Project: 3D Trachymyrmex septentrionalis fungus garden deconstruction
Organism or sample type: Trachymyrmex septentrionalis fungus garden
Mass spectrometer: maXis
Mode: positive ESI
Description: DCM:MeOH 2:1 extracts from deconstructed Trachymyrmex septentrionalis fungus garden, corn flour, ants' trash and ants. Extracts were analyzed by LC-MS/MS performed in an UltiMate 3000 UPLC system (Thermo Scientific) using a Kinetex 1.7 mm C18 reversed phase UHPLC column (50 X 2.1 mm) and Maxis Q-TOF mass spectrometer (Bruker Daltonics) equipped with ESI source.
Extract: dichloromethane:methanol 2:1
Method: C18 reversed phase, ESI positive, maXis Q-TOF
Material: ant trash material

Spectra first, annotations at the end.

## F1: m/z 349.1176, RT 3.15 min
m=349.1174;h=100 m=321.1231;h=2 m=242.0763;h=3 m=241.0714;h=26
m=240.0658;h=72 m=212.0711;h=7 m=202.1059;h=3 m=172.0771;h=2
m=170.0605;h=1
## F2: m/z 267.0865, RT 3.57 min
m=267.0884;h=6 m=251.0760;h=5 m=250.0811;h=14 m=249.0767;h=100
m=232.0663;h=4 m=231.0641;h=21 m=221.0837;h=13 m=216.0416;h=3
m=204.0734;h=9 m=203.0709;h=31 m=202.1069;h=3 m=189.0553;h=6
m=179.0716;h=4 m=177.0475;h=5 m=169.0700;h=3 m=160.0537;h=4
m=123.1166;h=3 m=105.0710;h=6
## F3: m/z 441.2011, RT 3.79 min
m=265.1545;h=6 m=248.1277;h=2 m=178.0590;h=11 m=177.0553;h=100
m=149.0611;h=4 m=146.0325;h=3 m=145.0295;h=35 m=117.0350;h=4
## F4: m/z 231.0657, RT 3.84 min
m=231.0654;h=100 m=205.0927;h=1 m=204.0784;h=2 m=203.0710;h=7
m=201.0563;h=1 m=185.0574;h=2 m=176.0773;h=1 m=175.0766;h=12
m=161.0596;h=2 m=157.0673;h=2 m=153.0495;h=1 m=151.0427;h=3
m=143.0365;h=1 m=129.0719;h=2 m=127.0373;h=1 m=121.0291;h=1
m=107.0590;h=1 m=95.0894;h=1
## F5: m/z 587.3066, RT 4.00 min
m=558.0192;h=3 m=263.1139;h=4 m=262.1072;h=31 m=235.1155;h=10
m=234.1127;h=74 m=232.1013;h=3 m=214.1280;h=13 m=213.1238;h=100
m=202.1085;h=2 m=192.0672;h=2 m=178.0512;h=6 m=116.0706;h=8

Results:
F1 (349.1176): Likely formula C20H16N2O4 ([M+H]+, ion C20H17N2O4+).
F2 (267.0865): Assigned ions: 249.0767 C13H13O5+, 203.0709 C12H11O3+, 189.0553 C11H9O3+, 105.0710 C8H9+. Likely formula C13H14O6 ([M+H]+, ion C13H15O6+). Confidence 0.91.
F3 (441.2011): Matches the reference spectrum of Diferuloyl putrescine. Formula C24H28N2O6, ion [M+H]+, structure COc1cc(C=CC(=O)NCCCCNC(=O)C=Cc2ccc(O)c(OC)c2)ccc1O. Compound class: Benzenoids / Phenols.
F4 (231.0657): Composition C13H11O4+; not identified further.
Candidates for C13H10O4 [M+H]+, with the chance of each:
5-hydroxy-3,7-dimethyl-1-oxoindene-4,6-dicarbaldehyde, CC1=CC(=O)c2c(C)c(C=O)c(O)c(C=O)c21 20%
COc1c2c(cc3occc13)C1OC1(C)C2=O 4%
Cc1cc2c(C=O)c3oc(C)cc3c(O)c2o1 3%
something else 73%
F5 (587.3066): Composition C30H43N4O8+; not identified further. This ion alone may not settle the call.
